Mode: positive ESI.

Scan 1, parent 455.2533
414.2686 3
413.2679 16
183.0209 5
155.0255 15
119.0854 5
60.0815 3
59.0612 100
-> No annotation. Eluted at 152 s.

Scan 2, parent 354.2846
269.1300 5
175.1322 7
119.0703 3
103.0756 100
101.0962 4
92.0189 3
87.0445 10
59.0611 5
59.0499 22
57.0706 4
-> C17H40NO6+; most likely C17H36O6 as [M+NH4]+. No structure assigned. Class: Organooxygen compounds. Eluted at 152 s.
Chance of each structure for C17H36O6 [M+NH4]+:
  42% CCCCOCCOCCOCOCCOCCOCCCC
  58% none of these
Annotated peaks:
  m/z 57.0706 C4H9+
  m/z 59.0499 C3H7O+
  m/z 87.0445 C4H7O2+
  m/z 101.0962 C6H13O+
  m/z 103.0756 C5H11O2+

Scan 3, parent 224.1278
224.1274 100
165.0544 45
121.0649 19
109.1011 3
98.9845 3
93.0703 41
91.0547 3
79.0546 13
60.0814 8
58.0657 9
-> The ion is C12H18NO3+. Eluted at 153 s.
Chance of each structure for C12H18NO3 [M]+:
  10% tyrosine betaine, C[N+](C)(C)C(Cc1ccc(O)cc1)C(=O)O
  5% C[N+](C)(C)CC(OC(=O)O)c1ccccc1 (in silico)
  85% none of these
Annotated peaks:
  m/z 58.0657 C3H8N+
  m/z 60.0814 C3H10N+
  m/z 79.0546 C6H7+
  m/z 91.0547 C7H7+
  m/z 93.0703 C7H9+
  m/z 109.1011 C8H13+
  m/z 121.0649 C8H9O+
  m/z 165.0544 C9H9O3+ (C3H9N lost)
  m/z 224.1274 precursor

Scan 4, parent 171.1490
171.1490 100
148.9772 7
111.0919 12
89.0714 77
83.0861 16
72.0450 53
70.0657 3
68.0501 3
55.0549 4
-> C9H19N2O+; most likely C9H18N2O as [M+H]+. No structure assigned. Eluted at 153 s.
Chance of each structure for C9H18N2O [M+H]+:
  28% 3-Cyclohexyl-1,1-dimethylurea, CN(C)C(=O)NC1CCCCC1
  72% none of these
Annotated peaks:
  m/z 55.0549 C4H7+
  m/z 68.0501 C4H6N+
  m/z 72.0450 C3H6NO+ (C6H13N lost)
  m/z 83.0861 C6H11+ (C3H8N2O lost)
  m/z 89.0714 C3H9N2O+ (C6H10 lost)
  m/z 111.0919 C6H11N2+ (C3H8O lost)
  m/z 171.1490 precursor

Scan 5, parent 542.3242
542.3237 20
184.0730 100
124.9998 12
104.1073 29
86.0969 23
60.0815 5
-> Level 3: LPC 20:5 | C28H48NO7P | [M+H]+. Eluted at 157 s.
Annotated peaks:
  m/z 60.0815 C3H10N+
  m/z 86.0969 C5H12N+
  m/z 104.1073 C5H14NO+
  m/z 124.9998 C2H6O4P+
  m/z 184.0730 C5H15NO4P+
  m/z 542.3237 precursor

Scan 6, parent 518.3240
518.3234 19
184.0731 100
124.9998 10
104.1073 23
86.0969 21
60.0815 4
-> Lipid: LPC 18:3 (C26H48NO7P, [M+H]+). Eluted at 159 s.
Annotated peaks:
  m/z 60.0815 C3H10N+
  m/z 86.0969 C5H12N+
  m/z 104.1073 C5H14NO+
  m/z 124.9998 C2H6O4P+
  m/z 184.0731 C5H15NO4P+
  m/z 518.3234 precursor

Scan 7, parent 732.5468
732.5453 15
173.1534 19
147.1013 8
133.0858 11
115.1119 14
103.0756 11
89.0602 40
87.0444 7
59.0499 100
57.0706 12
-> C36H78NO13+; most likely C36H74O13 as [M+NH4]+. No structure assigned. Class: Organooxygen compounds. Eluted at 161 s.
Annotated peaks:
  m/z 57.0706 C4H9+
  m/z 59.0499 C3H7O+
  m/z 87.0444 C4H7O2+
  m/z 89.0602 C4H9O2+
  m/z 103.0756 C5H11O2+
  m/z 115.1119 C7H15O+
  m/z 133.0858 C6H13O3+
  m/z 147.1013 C7H15O3+
  m/z 173.1534 C10H21O2+
  m/z 732.5453 precursor

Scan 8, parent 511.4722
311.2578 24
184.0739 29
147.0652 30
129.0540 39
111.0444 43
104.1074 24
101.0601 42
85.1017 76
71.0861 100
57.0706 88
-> The ion is C32H63O4+. Class: Fatty Acyls. Eluted at 162 s.
Annotated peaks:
  m/z 57.0706 C4H9+
  m/z 71.0861 C5H11+
  m/z 85.1017 C6H13+
  m/z 101.0601 C5H9O2+
  m/z 111.0444 C6H7O2+
  m/z 129.0540 C6H9O3+
  m/z 147.0652 C6H11O4+
  m/z 311.2578 C19H35O3+

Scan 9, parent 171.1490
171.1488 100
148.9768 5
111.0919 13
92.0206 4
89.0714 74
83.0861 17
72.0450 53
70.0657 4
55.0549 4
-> C9H19N2O+; most likely C9H18N2O as [M+H]+. No structure assigned. Eluted at 162 s.
Chance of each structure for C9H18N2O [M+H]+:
  28% 3-Cyclohexyl-1,1-dimethylurea, CN(C)C(=O)NC1CCCCC1
  72% none of these
Annotated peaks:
  m/z 55.0549 C4H7+
  m/z 70.0657 C4H8N+
  m/z 72.0450 C3H6NO+ (C6H13N lost)
  m/z 83.0861 C6H11+ (C3H8N2O lost)
  m/z 89.0714 C3H9N2O+ (C6H10 lost)
  m/z 111.0919 C6H11N2+ (C3H8O lost)
  m/z 171.1488 precursor

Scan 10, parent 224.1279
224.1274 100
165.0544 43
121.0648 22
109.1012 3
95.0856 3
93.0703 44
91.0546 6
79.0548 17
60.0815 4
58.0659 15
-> The ion is C12H18NO3+. Eluted at 163 s.
Chance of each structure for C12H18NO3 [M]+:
  10% tyrosine betaine, C[N+](C)(C)C(Cc1ccc(O)cc1)C(=O)O
  5% C[N+](C)(C)CC(OC(=O)O)c1ccccc1 (in silico)
  85% none of these
Annotated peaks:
  m/z 58.0659 C3H8N+
  m/z 60.0815 C3H10N+
  m/z 79.0548 C6H7+
  m/z 91.0546 C7H7+
  m/z 93.0703 C7H9+
  m/z 95.0856 C7H11+
  m/z 109.1012 C8H13+
  m/z 121.0648 C8H9O+
  m/z 165.0544 C9H9O3+ (C3H9N lost)
  m/z 224.1274 precursor

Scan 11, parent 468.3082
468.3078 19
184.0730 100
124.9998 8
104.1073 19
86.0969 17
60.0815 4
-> Lipid: LPC 14:0 (C22H46NO7P, [M+H]+). Eluted at 167 s.
Annotated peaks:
  m/z 86.0969 C5H12N+
  m/z 104.1073 C5H14NO+
  m/z 124.9998 C2H6O4P+
  m/z 184.0730 C5H15NO4P+
  m/z 468.3078 precursor

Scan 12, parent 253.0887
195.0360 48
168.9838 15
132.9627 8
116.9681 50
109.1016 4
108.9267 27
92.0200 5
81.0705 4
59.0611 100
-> No confident match or formula. Eluted at 169 s.

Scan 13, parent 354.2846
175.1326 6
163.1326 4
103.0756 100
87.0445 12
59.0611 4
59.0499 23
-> C17H40NO6+; most likely C17H36O6 as [M+NH4]+. No structure assigned. Class: Organooxygen compounds. Eluted at 170 s.
Chance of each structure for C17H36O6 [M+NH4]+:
  42% CCCCOCCOCCOCOCCOCCOCCCC
  58% none of these
Annotated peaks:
  m/z 59.0499 C3H7O+
  m/z 87.0445 C4H7O2+
  m/z 103.0756 C5H11O2+
  m/z 175.1326 C9H19O3+

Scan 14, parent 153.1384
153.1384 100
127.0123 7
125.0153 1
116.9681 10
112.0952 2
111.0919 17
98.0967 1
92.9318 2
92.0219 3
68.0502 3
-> The ion is C9H17N2+. Eluted at 170 s.
Annotated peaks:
  m/z 68.0502 C4H6N+ (C5H11N lost)
  m/z 98.0967 C6H12N+ (C3H5N lost)
  m/z 111.0919 C6H11N2+ (C3H6 lost)
  m/z 153.1384 precursor

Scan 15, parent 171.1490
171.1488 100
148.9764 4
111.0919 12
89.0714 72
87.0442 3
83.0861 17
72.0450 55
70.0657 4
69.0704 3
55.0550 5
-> C9H19N2O+; most likely C9H18N2O as [M+H]+. No structure assigned. Eluted at 171 s.
Chance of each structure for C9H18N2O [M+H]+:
  28% 3-Cyclohexyl-1,1-dimethylurea, CN(C)C(=O)NC1CCCCC1
  72% none of these
Annotated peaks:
  m/z 55.0550 C4H7+
  m/z 70.0657 C4H8N+
  m/z 72.0450 C3H6NO+ (C6H13N lost)
  m/z 83.0861 C6H11+ (C3H8N2O lost)
  m/z 89.0714 C3H9N2O+ (C6H10 lost)
  m/z 111.0919 C6H11N2+ (C3H8O lost)
  m/z 171.1488 precursor

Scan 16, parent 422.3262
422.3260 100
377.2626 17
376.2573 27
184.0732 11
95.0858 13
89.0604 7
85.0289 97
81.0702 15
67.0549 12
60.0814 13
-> The ion is C25H44NO4+. Class: Fatty Acyls. Eluted at 174 s.
Annotated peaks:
  m/z 60.0814 C3H10N+
  m/z 67.0549 C5H7+
  m/z 81.0702 C6H9+
  m/z 85.0289 C4H5O2+
  m/z 95.0858 C7H11+
  m/z 184.0732 C9H12O4+•
  m/z 422.3260 precursor

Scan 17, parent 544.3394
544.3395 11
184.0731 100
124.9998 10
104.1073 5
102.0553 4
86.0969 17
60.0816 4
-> Lipid: LPC 20:4 (C28H50NO7P, [M+H]+). Eluted at 174 s.
Annotated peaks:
  m/z 86.0969 C5H12N+
  m/z 102.0553 C4H8NO2+
  m/z 104.1073 C5H14NO+
  m/z 124.9998 C2H6O4P+
  m/z 184.0731 C5H15NO4P+
  m/z 544.3395 precursor

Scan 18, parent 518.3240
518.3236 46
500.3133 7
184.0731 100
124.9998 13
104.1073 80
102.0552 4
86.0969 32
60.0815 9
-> lysophosphatidylcholine; LPC 18:3; C26H48NO7P; [M+H]+. Eluted at 176 s.
Annotated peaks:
  m/z 60.0815 C3H10N+
  m/z 86.0969 C5H12N+
  m/z 104.1073 C5H14NO+
  m/z 124.9998 C2H6O4P+
  m/z 184.0731 C5H15NO4P+
  m/z 500.3133 C26H47NO6P+ (H2O lost)
  m/z 518.3236 precursor

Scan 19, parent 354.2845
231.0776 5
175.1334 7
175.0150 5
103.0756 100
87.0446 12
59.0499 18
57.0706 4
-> C17H40NO6+; most likely C17H36O6 as [M+NH4]+. No structure assigned. Class: Organooxygen compounds. Eluted at 179 s.
Chance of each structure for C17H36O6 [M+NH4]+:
  42% CCCCOCCOCCOCOCCOCCOCCCC
  58% none of these
Annotated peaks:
  m/z 59.0499 C3H7O+
  m/z 87.0446 C4H7O2+
  m/z 103.0756 C5H11O2+
  m/z 175.1334 C9H19O3+

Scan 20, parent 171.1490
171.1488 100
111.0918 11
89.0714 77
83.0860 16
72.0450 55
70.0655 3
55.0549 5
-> C9H19N2O+; most likely C9H18N2O as [M+H]+. No structure assigned. Eluted at 180 s.
Chance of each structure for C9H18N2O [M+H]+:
  28% 3-Cyclohexyl-1,1-dimethylurea, CN(C)C(=O)NC1CCCCC1
  72% none of these
Annotated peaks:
  m/z 55.0549 C4H7+
  m/z 70.0655 C4H8N+
  m/z 72.0450 C3H6NO+ (C6H13N lost)
  m/z 83.0860 C6H11+ (C3H8N2O lost)
  m/z 89.0714 C3H9N2O+ (C6H10 lost)
  m/z 111.0918 C6H11N2+ (C3H8O lost)
  m/z 171.1488 precursor

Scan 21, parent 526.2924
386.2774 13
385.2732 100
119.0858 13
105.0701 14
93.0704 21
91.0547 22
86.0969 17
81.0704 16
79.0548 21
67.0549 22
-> Level 3: LPE 22:6 | C27H44NO7P | [M+H]+. Eluted at 180 s.
Annotated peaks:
  m/z 67.0549 C5H7+
  m/z 79.0548 C6H7+
  m/z 81.0704 C6H9+
  m/z 91.0547 C7H7+
  m/z 93.0704 C7H9+
  m/z 105.0701 C8H9+
  m/z 119.0858 C9H11+

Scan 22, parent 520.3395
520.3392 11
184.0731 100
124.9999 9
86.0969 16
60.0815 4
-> lysophosphatidylcholine; LPC 18:2; C26H50NO7P; [M+H]+. Eluted at 180 s.
Annotated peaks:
  m/z 86.0969 C5H12N+
  m/z 124.9999 C2H6O4P+
  m/z 184.0731 C5H15NO4P+
  m/z 520.3392 precursor

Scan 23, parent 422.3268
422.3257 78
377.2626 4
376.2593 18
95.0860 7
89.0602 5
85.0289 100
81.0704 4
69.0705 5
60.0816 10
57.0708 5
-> The ion is C25H44NO4+. Class: Fatty Acyls. Eluted at 183 s.
Annotated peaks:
  m/z 57.0708 C4H9+
  m/z 60.0816 C3H10N+
  m/z 69.0705 C5H9+
  m/z 81.0704 C6H9+
  m/z 85.0289 C4H5O2+
  m/z 95.0860 C7H11+
  m/z 422.3257 precursor

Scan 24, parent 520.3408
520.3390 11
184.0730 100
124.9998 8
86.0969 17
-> [M+H]+ of LPC 18:2, C26H50NO7P (rule-based lipid annotation). Eluted at 189 s.
Annotated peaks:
  m/z 86.0969 C5H12N+
  m/z 124.9998 C2H6O4P+
  m/z 184.0730 C5H15NO4P+
  m/z 520.3390 precursor

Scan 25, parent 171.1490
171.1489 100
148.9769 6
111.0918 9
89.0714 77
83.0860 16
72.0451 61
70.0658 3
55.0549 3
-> C9H19N2O+; most likely C9H18N2O as [M+H]+. No structure assigned. Eluted at 190 s.
Chance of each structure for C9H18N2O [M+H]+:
  28% 3-Cyclohexyl-1,1-dimethylurea, CN(C)C(=O)NC1CCCCC1
  72% none of these
Annotated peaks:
  m/z 55.0549 C4H7+
  m/z 70.0658 C4H8N+
  m/z 72.0451 C3H6NO+ (C6H13N lost)
  m/z 83.0860 C6H11+ (C3H8N2O lost)
  m/z 89.0714 C3H9N2O+ (C6H10 lost)
  m/z 111.0918 C6H11N2+ (C3H8O lost)
  m/z 171.1489 precursor

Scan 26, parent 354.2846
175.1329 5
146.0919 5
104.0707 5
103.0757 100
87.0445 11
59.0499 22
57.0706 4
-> C17H40NO6+; most likely C17H36O6 as [M+NH4]+. No structure assigned. Class: Organooxygen compounds. Eluted at 191 s.
Chance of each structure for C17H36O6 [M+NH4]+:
  42% CCCCOCCOCCOCOCCOCCOCCCC
  58% none of these
Annotated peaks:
  m/z 57.0706 C4H9+
  m/z 59.0499 C3H7O+
  m/z 87.0445 C4H7O2+
  m/z 103.0757 C5H11O2+
  m/z 175.1329 C9H19O3+

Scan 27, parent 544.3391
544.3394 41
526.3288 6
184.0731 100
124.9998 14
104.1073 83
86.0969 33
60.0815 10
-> Level 3: LPC 20:4 | C28H50NO7P | [M+H]+. Eluted at 192 s.
Annotated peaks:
  m/z 60.0815 C3H10N+
  m/z 86.0969 C5H12N+
  m/z 104.1073 C5H14NO+
  m/z 124.9998 C2H6O4P+
  m/z 184.0731 C5H15NO4P+
  m/z 526.3288 C28H49NO6P+ (H2O lost)
  m/z 544.3394 precursor

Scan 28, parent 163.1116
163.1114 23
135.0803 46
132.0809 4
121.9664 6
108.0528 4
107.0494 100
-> The ion is C11H15O+. Eluted at 192 s.
Annotated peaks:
  m/z 107.0494 C7H7O+ (C4H8 lost)
  m/z 135.0803 C9H11O+ (C2H4 lost)
  m/z 163.1114 precursor

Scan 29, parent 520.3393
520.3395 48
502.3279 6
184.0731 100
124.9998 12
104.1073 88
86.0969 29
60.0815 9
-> Fragments are those of a lysophosphatidylcholine. Mass fits LPC 18:2, C26H50NO7P, as [M+H]+. Eluted at 198 s.
Annotated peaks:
  m/z 60.0815 C3H10N+
  m/z 86.0969 C5H12N+
  m/z 104.1073 C5H14NO+
  m/z 124.9998 C2H6O4P+
  m/z 184.0731 C5H15NO4P+
  m/z 520.3395 precursor

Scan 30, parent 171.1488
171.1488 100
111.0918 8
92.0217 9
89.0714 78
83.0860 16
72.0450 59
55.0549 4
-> C9H19N2O+; most likely C9H18N2O as [M+H]+. No structure assigned. Eluted at 200 s.
Chance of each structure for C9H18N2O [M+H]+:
  28% 3-Cyclohexyl-1,1-dimethylurea, CN(C)C(=O)NC1CCCCC1
  72% none of these
Annotated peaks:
  m/z 55.0549 C4H7+
  m/z 72.0450 C3H6NO+ (C6H13N lost)
  m/z 83.0860 C6H11+ (C3H8N2O lost)
  m/z 89.0714 C3H9N2O+ (C6H10 lost)
  m/z 111.0918 C6H11N2+ (C3H8O lost)
  m/z 171.1488 precursor

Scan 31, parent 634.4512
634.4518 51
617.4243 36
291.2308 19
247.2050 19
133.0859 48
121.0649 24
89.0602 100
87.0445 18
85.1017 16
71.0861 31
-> Nonoxynol-9, C33H60O10, [M+NH4]+, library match (level 2). SMILES OCCOCCOCCOCCOCCOCCOCCOCCOCCOc1ccc(CCCCCCCCC)cc1. Class: Benzenoids > Phenol ethers. Eluted at 202 s.
Annotated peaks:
  m/z 71.0861 C5H11+ (*CCCCC)
  m/z 85.1017 C6H13+ (*CCCCCC)
  m/z 87.0445 C4H7O2+
  m/z 89.0602 C4H9O2+ (*CCOCCO)
  m/z 121.0649 C8H9O+
  m/z 133.0859 C6H13O3+ (*CCOCCOCCO)
  m/z 634.4518 precursor

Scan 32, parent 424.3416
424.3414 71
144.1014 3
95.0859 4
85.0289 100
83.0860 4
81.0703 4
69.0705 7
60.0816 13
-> The ion is C25H46NO4+. Class: Fatty Acyls. Eluted at 203 s.
Annotated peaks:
  m/z 60.0816 C3H10N+
  m/z 69.0705 C5H9+
  m/z 81.0703 C6H9+
  m/z 83.0860 C6H11+
  m/z 85.0289 C4H5O2+
  m/z 424.3414 precursor

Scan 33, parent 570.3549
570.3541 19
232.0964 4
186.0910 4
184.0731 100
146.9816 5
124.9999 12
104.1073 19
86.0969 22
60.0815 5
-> The ion is C30H53NO7P+. Class: Glycerophospholipids. Eluted at 204 s.
Annotated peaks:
  m/z 60.0815 C3H10N+
  m/z 86.0969 C5H12N+
  m/z 104.1073 C5H14NO+
  m/z 124.9999 C2H6O4P+
  m/z 184.0731 C5H15NO4P+
  m/z 570.3541 precursor

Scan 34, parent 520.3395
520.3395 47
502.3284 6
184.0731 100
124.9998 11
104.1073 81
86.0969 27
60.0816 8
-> LPC 18:2, C26H50NO7P, [M+H]+; lysophosphatidylcholine by its class-specific fragments. Eluted at 206 s.
Annotated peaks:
  m/z 60.0816 C3H10N+
  m/z 86.0969 C5H12N+
  m/z 104.1073 C5H14NO+
  m/z 124.9998 C2H6O4P+
  m/z 184.0731 C5H15NO4P+
  m/z 520.3395 precursor

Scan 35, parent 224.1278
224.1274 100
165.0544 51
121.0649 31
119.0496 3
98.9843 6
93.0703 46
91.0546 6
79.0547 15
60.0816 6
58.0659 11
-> The ion is C12H18NO3+. Eluted at 207 s.
Chance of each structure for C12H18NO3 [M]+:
  10% tyrosine betaine, C[N+](C)(C)C(Cc1ccc(O)cc1)C(=O)O
  5% C[N+](C)(C)CC(OC(=O)O)c1ccccc1 (in silico)
  85% none of these
Annotated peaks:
  m/z 58.0659 C3H8N+
  m/z 60.0816 C3H10N+
  m/z 79.0547 C6H7+
  m/z 91.0546 C7H7+
  m/z 93.0703 C7H9+
  m/z 119.0496 C8H7O+
  m/z 121.0649 C8H9O+
  m/z 165.0544 C9H9O3+ (C3H9N lost)
  m/z 224.1274 precursor

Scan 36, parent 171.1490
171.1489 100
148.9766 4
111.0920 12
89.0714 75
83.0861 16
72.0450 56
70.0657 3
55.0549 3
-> C9H19N2O+; most likely C9H18N2O as [M+H]+. No structure assigned. Eluted at 209 s.
Chance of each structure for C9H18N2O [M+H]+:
  28% 3-Cyclohexyl-1,1-dimethylurea, CN(C)C(=O)NC1CCCCC1
  72% none of these
Annotated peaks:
  m/z 55.0549 C4H7+
  m/z 70.0657 C4H8N+
  m/z 72.0450 C3H6NO+ (C6H13N lost)
  m/z 83.0861 C6H11+ (C3H8N2O lost)
  m/z 89.0714 C3H9N2O+ (C6H10 lost)
  m/z 111.0920 C6H11N2+ (C3H8O lost)
  m/z 171.1489 precursor

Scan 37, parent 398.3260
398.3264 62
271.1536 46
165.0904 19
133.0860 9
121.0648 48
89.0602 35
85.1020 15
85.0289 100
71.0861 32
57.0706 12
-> acylcarnitine; CAR 16:1; C23H43NO4; [M+H]+. Eluted at 212 s.
Annotated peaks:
  m/z 57.0706 C4H9+
  m/z 71.0861 C5H11+
  m/z 85.0289 C4H5O2+
  m/z 85.1020 C6H13+
  m/z 121.0648 C8H9O+
  m/z 398.3264 precursor

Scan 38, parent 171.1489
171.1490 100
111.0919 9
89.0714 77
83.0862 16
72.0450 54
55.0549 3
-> C9H19N2O+; most likely C9H18N2O as [M+H]+. No structure assigned. Eluted at 218 s.
Chance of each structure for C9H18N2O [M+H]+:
  28% 3-Cyclohexyl-1,1-dimethylurea, CN(C)C(=O)NC1CCCCC1
  72% none of these
Annotated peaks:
  m/z 55.0549 C4H7+
  m/z 72.0450 C3H6NO+ (C6H13N lost)
  m/z 83.0862 C6H11+ (C3H8N2O lost)
  m/z 89.0714 C3H9N2O+ (C6H10 lost)
  m/z 111.0919 C6H11N2+ (C3H8O lost)
  m/z 171.1490 precursor

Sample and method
Sample origin: Homo sapiens
MS platform: Q-Exactive MS
Study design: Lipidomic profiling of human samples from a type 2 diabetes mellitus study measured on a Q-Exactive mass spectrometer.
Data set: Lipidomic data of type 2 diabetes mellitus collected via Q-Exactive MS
